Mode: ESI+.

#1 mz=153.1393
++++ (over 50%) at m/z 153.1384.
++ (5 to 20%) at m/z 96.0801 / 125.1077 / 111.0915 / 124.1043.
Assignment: Ion formula C9H17N2+; adduct and structure open. Confidence 0.92. It comes off at 11.4 min.
Peaks:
96.0801: C6H10N+ loss of C3H7N
111.0915: C6H11N2+ loss of C3H6
125.1077: C7H13N2+ loss of C2H4
153.1384: C9H17N2+ precursor

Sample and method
Instrument: maXis
Method: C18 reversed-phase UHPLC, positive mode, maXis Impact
Run type: blank
Title: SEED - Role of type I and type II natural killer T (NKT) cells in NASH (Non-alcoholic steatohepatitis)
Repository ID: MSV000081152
